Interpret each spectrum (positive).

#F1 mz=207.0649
strong (>30%): 91.0543 [C7H7+ benzyl/tropylium] 119.0490 [C8H7O+ (loss of C3H4O3)] 147.0438 [C9H7O2+ coumaroyl acylium] 175.0387 [C10H7O3+ (loss of CH4O)] 207.0651 [C11H11O4+ (precursor)]
medium (5-30%): 96.8976 147.0807 161.0959 179.9318 189.0911 192.0410 [C10H8O4+•]
[M+H-H2O]+, C11H12O5, COc1cc(C=CC(=O)O)cc(OC)c1O, Sinapic acid [level 2]. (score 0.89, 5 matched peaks). RT = 6.5 min Collision energy 30.

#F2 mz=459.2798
strong (>30%): 89.0597 [C4H9O2+] 133.0857 [C6H13O3+]
medium (5-30%): 87.0441 [C4H7O2+] 103.0389 [C4H7O3+] 177.1119 [C8H17O4+] 459.2805 [C20H43O11+ (precursor)]
weak (<5%): 67.9286 67.9326 70.0656 72.0813 84.0810 86.0965 107.0700 130.0863 131.0701 134.0892 175.0958 221.1387 239.1490 283.1754 415.2524 443.2124
Ion formula C20H43O11+; adduct and structure open. Confidence 0.99. RT = 6.4 min Collision energy 30.

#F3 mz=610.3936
strong (>30%): 255.2104 [C19H27+] 592.3837 [C33H54NO8+ (loss of H2O)] 610.3945 [C33H56NO9+ (precursor)]
medium (5-30%): 61.0289 [C2H5O2+] 85.0286 [C4H5O2+] 91.0389 [C3H7O3+] 100.0754 [C5H10NO+] 128.0704 [C6H10NO2+] 147.1165 [C11H15+] 156.1021 [C8H14NO2+] 161.1323 [C12H17+] 435.2739 [C25H39O6+] 593.3869
weak (<5%): 70.0654 97.0283 107.0854 121.0648 145.1010 159.1168 173.1322 273.2216 545.3468 [C32H49O7+ (loss of CH7NO2)]
Likely formula C33H55NO9 ([M+H]+, ion C33H56NO9+). Confidence 0.99. RT = 6.8 min Collision energy 30.
Structure candidates for C33H55NO9 [M+H]+, most likely first: CC1C2C(CC3C4CCC5CC(OC6OC(CO)C(O)C(O)C6O)CCC5(C)C4CCC32C)OC12NCC(CO)CC2O (in silico) 14%; none of these 86%

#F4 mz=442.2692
strong (>30%): 72.0811 [C4H10N+] 206.1177 [C12H16NO2+] 442.2703 [C25H36N3O4+ (precursor)]
medium (5-30%): 70.0656 [C4H8N+] 86.0966 [C5H12N+] 107.0489 [C7H7O+] 112.1121 [C7H14N+] 149.0595 [C9H9O2+] 205.1337 [C12H17N2O+] 220.1340 358.1844 406.2039 425.2451
weak (<5%): 77.9370 84.0812 [C5H10N+] 116.0705 [C5H10NO2+] 276.2091 339.2975 381.1063 388.1924
Likely formula C25H35N3O4 ([M+H]+, ion C25H36N3O4+). Class: Phenols. Confidence 0.94. RT = 6.5 min Collision energy 30.
Structure candidates for C25H35N3O4 [M+H]+, most likely first: NCCCCN(CCCNC(=O)CCc1ccc(O)cc1)C(=O)CCc1ccc(O)cc1 (in silico) 17%; O=C(CCc1ccc(O)cc1)NCCCCNCCCNC(=O)CCc1ccc(O)cc1 (in silico) 3%; none of these 80%

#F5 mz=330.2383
strong (>30%): 72.0812 [C4H10N+] 98.9840 171.1491 [C9H19N2O+] 199.1439 [C10H19N2O2+]
medium (5-30%): 70.0656 [C4H8N+] 85.0287 [C4H5O2+] 86.0965 [C5H12N+] 114.0911 [C6H12NO+] 132.1020 [C6H14NO2+] 176.9880 181.0967 [C9H13N2O2+] 185.1645 [C10H21N2O+] 199.1074 [C9H15N2O3+] 213.1595 [C11H21N2O2+] 231.1702 [C11H23N2O3+ (loss of C5H9NO)]
weak (<5%): 55.0548 84.0808 [C5H10N+] 116.0707 125.1074 153.1023 171.1124 [C8H15N2O2+] 174.9910
Likely formula C16H31N3O4 ([M+H]+, ion C16H32N3O4+). Confidence 0.95. RT = 6.3 min Collision energy 30.
Structure candidates for C16H31N3O4 [M+H]+, most likely first: Val-Val-Ile, CCC(C)C(NC(=O)C(NC(=O)C(N)C(C)C)C(C)C)C(=O)O 6%; Val-Val-Leu, CC(C)CC(NC(=O)C(NC(=O)C(N)C(C)C)C(C)C)C(=O)O 4%; none of these 90%

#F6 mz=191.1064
strong (>30%): 131.0853 [C10H11+ (loss of C2H4O2)] 145.1010 [C11H13+ (loss of CH2O2)] 191.1062 [C12H15O2+ (precursor)]
medium (5-30%): 91.0539 [C7H7+] 93.0695 [C7H9+ (loss of C5H6O2)] 105.0697 [C8H9+ (loss of C4H6O2)] 107.0849 [C8H11+ (loss of C4H4O2)] 116.9658 117.0696 [C9H9+ (loss of C3H6O2)] 139.9819 149.0955 [C10H13O+ (loss of C2H2O)] 167.9769 173.0954 [C12H13O+ (loss of H2O)]
weak (<5%): 73.9666 79.0543 81.0703 119.0855 132.0887 163.1122 [C11H15O+ (loss of CO)] 167.9513 181.9030
Ion formula C12H15O2+; adduct and structure open. Confidence 1.00. RT = 6.5 min Collision energy 30.

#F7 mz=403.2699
strong (>30%): 403.2697 [C22H35N4O3+ (precursor)]
medium (5-30%): 84.0811 [C5H10N+] 86.0964 [C5H12N+] 123.0916 [C7H11N2+] 179.0936 [C10H13NO2+•] 180.1018 [C10H14NO2+] 195.1122 [C10H15N2O2+] 196.1201 [C10H16N2O2+•] 279.1937 [C15H25N3O2+•]
weak (<5%): 70.0656 [C4H8N+] 143.1188 166.0856 [C9H12NO2+] 170.0589 [C11H8NO+] 189.1392 [C12H17N2+] 193.9339 194.1039 [C10H14N2O2+•] 221.1281 [C12H17N2O2+] 262.1675 303.1711 [C17H23N2O3+] 320.2485 345.8597 386.2405
Ion C22H35N4O3+; neutral C22H34N4O3, RDBE 8; structure open. RT = 6.2 min Collision energy 30.

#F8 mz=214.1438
strong (>30%): 196.1328 [C11H18NO2+ (loss of H2O)] 214.1433 [C11H20NO3+ (precursor)]
medium (5-30%): 62.0606 [C2H8NO+] 124.1118 [C8H14N+ (loss of C3H6O3)] 170.1175 [C9H16NO2+ (loss of C2H4O)]
weak (<5%): 55.0547 67.0546 69.0703 70.0652 79.0544 [C6H7+] 82.0653 86.0965 95.0493 97.1009 98.0598 107.0855 [C8H11+] 141.0001 152.1060 158.0277 168.1394 197.1181 197.1358
Ion formula C11H20NO3+; adduct and structure open. Confidence 0.99. RT = 6.4 min Collision energy 30.

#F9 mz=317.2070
strong (>30%): 158.1174 [C8H16NO2+]
medium (5-30%): 68.0243 112.1118 [C7H14N+] 271.2010 [C14H27N2O3+ (loss of CH2O2)] 317.2070 [C15H29N2O5+ (precursor)]
weak (<5%): 56.0500 64.0604 69.0703 69.0956 70.0656 72.0812 84.0809 86.0964 [C5H12N+] 102.0544 159.1205 201.9394 299.8195
Likely formula C15H28N2O5 ([M+H]+, ion C15H29N2O5+). Confidence 0.99. RT = 6.2 min Collision energy 30.
Structure candidates for C15H28N2O5 [M+H]+, most likely first: CC(C)CC(NC(=O)C(C)NC(CC(C)C)C(=O)O)C(=O)O (in silico) 9%; CCC(C)C(NC(=O)C(C)NC(CC(C)C)C(=O)O)C(=O)O (in silico) 4%; none of these 87%

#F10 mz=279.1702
strong (>30%): 120.0806 [C8H10N+]
medium (5-30%): 86.0964 [C5H12N+] 149.0232 279.1700 [C15H23N2O3+ (precursor)]
weak (<5%): 57.0704 103.0541 [C8H7+] 121.0839 132.1018 [C6H14NO2+] 166.0861 233.1646 [C14H21N2O+ (loss of CH2O2)]
Putatively H-Phe-Leu-OH (C15H22N2O3, [M+H]+): O=C(NC(CC(C)C)C(=O)O)C(N)Cc1ccccc1 The spectrum does not separate it from Phenylalanylisoleucine (CCC(C)C(NC(=O)C(N)Cc1ccccc1)C(=O)O). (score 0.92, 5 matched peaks). RT = 6.7 min Collision energy 30.

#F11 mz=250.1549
strong (>30%): 250.1547 [C13H20N3O2+ (precursor)]
medium (5-30%): 80.0496 [C5H6N+] 85.0761 [C4H9N2+] 98.9840 122.0961 [C8H12N+] 206.1650 [C12H20N3+ (loss of CO2)]
weak (<5%): 59.0498 [C3H7O+] 86.0966 [C5H12N+] 94.0654 [C6H8N+] 120.0800 [C8H10N+] 124.0393 [C6H6NO2+] 132.0473 179.0842 232.1430
Best formula C13H19N3O2 as [M+H]+; not identified further. RT = 6.1 min Collision energy 30.

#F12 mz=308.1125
strong (>30%): 130.0650 [C9H8N+] 244.0970 [C14H14NO3+ (loss of CH2O2 + H2O)] 262.1072 [C14H16NO4+ (loss of CH2O2)]
medium (5-30%): 118.0647 [C8H8N+] 158.0598 [C10H8NO+] 172.0757 [C11H10NO+] 308.1129 [C15H18NO6+ (precursor)]
weak (<5%): 59.0497 72.0812 86.0966 89.8899 103.0391 130.0858 131.0675 160.0762 176.8348 184.0756 198.0923 226.0849
Likely formula C15H17NO6 ([M+H]+, ion C15H18NO6+). Confidence 0.99. RT = 6.3 min Collision energy 30.

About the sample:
Mass spectrometer: Thermo Scientific Q Exactive Plus
